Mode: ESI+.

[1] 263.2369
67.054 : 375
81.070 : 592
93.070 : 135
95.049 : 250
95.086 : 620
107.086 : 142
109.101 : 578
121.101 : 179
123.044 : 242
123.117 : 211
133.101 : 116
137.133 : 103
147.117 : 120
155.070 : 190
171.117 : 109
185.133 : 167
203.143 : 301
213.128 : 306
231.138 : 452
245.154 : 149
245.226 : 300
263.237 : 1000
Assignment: The ion is C18H31O+. May be an in-source fragment. tR 7.4 min.
Peak formulas, by exact mass: m/z 67.054 C5H7+ (C13H24O lost) | m/z 81.070 C6H9+ (C12H22O lost) | m/z 93.070 C7H9+ (C11H22O lost) | m/z 95.049 C6H7O+ (C12H24 lost) | m/z 95.086 C7H11+ (C11H20O lost) | m/z 107.086 C8H11+ (C10H20O lost) | m/z 109.101 C8H13+ (C10H18O lost) | m/z 121.101 C9H13+ (C9H18O lost) | m/z 123.117 C9H15+ (C9H16O lost) | m/z 133.101 C10H13+ (C8H18O lost) | m/z 137.133 C10H17+ (C8H14O lost) | m/z 147.117 C11H15+ (C7H16O lost) | m/z 245.226 C18H29+ (H2O lost) | m/z 263.237 precursor

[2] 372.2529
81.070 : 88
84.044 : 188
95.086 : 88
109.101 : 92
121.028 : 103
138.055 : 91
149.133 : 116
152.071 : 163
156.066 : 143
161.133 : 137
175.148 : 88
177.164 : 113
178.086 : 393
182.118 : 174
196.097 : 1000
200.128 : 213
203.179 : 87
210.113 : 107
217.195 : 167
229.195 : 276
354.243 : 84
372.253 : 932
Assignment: C23H34NO3+; most likely C23H33NO3 as [M+H]+. No structure assigned. tR 7.4 min.
Peak formulas, by exact mass: m/z 81.070 C6H9+ | m/z 84.044 C4H6NO+ | m/z 95.086 C7H11+ | m/z 109.101 C8H13+ | m/z 121.028 C7H5O2+ | m/z 138.055 C7H8NO2+ | m/z 149.133 C11H17+ | m/z 152.071 C8H10NO2+ | m/z 156.066 C7H10NO3+ | m/z 161.133 C12H17+ | m/z 175.148 C13H19+ (C10H15NO3 lost) | m/z 177.164 C13H21+ (C10H13NO3 lost) | m/z 178.086 C10H12NO2+ (C13H22O lost) | m/z 182.118 C10H16NO2+ (C13H18O lost) | m/z 196.097 C10H14NO3+ (C13H20 lost) | m/z 200.128 C10H18NO3+ (C13H16 lost) | m/z 203.179 C15H23+ (C8H11NO3 lost) | m/z 210.113 C11H16NO3+ (C12H18 lost) | m/z 217.195 C16H25+ (C7H9NO3 lost) | m/z 229.195 C17H25+ (C6H9NO3 lost) | m/z 354.243 C23H32NO2+ (H2O lost) | m/z 372.253 precursor

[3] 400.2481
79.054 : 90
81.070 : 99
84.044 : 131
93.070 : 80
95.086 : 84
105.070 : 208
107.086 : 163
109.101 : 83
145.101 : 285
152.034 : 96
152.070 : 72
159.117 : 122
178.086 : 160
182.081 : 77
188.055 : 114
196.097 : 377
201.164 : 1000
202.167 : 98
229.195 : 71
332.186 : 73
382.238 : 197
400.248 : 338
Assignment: Formula C24H33NO4, ion [M+H]+. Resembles Altersetin (C1CC(C)CC2C=CC(C=CC=CC)C(C)(C(O)=C3C(=O)C(C(C)O)N=C3O)C12) but not peak for peak; possibly an isomer. Alternative with the same formula: CC=CC=CC1C=CC2CC(C)CCC2C1(C)C(=O)c1c(O)[nH]c(C(C)O)c1O. tR 7.5 min.
Peak formulas, by exact mass: m/z 79.054 C6H7+ | m/z 81.070 C6H9+ | m/z 84.044 C4H6NO+ | m/z 93.070 C7H9+ | m/z 95.086 C7H11+ | m/z 105.070 C8H9+ | m/z 107.086 C8H11+ | m/z 109.101 C8H13+ | m/z 145.101 C11H13+ | m/z 152.034 C7H6NO3+ | m/z 152.070 C8H10NO2+ | m/z 159.117 C12H15+ | m/z 178.086 C10H12NO2+ | m/z 182.081 C9H12NO3+ | m/z 196.097 C10H14NO3+ | m/z 201.164 C15H21+ (C9H13NO4 lost) | m/z 332.186 C19H26NO4+ (C5H8 lost) | m/z 382.238 C24H32NO3+ (H2O lost) | m/z 400.248 precursor

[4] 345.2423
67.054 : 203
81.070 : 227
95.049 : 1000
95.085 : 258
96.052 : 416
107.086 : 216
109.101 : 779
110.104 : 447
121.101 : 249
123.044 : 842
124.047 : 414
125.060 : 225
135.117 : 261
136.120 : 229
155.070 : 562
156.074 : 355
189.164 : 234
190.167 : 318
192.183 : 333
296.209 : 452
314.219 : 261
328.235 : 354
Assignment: The ion is C22H33O3+. tR 7.5 min.
Peak formulas, by exact mass: m/z 67.054 C5H7+ | m/z 81.070 C6H9+ | m/z 95.049 C6H7O+ | m/z 95.085 C7H11+ | m/z 107.086 C8H11+ | m/z 109.101 C8H13+ | m/z 121.101 C9H13+ | m/z 123.044 C7H7O2+ | m/z 125.060 C7H9O2+ | m/z 135.117 C10H15+ | m/z 155.070 C8H11O3+ (C14H22 lost) | m/z 189.164 C14H21+ (C8H12O3 lost)

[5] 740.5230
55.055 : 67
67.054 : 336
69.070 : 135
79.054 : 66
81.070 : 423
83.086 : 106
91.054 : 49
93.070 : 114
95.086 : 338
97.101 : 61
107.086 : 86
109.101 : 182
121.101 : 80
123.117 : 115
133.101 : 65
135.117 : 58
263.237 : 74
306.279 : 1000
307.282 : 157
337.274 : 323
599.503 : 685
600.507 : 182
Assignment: Lipid: PE 36:4 (C41H74NO8P, [M+H]+). Only the total of carbons and double bonds is known. tR 7.5 min.
Peak formulas, by exact mass: m/z 55.055 C4H7+ | m/z 67.054 C5H7+ | m/z 69.070 C5H9+ | m/z 79.054 C6H7+ | m/z 81.070 C6H9+ | m/z 83.086 C6H11+ | m/z 91.054 C7H7+ | m/z 93.070 C7H9+ | m/z 95.086 C7H11+ | m/z 97.101 C7H13+ | m/z 107.086 C8H11+ | m/z 109.101 C8H13+ | m/z 121.101 C9H13+ | m/z 123.117 C9H15+ | m/z 133.101 C10H13+ | m/z 135.117 C10H15+ | m/z 263.237 C18H31O+ | m/z 306.279 C20H36NO+ | m/z 337.274 C21H37O3+ | m/z 599.503 C39H67O4+ (C2H8NO4P lost)

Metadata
Organism: Alternaria
Acquired on: Q Exactive
Study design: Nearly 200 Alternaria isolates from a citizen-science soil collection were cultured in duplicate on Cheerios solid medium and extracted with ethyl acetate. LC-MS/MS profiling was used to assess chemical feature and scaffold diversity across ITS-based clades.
Time: 3 weeks
Method: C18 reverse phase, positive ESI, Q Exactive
Extract: ethyl acetate
Material: fungal culture extract
Title: Chemical and Genetic Fungal Diversity
Tags: LCMS, ALTERNARIA
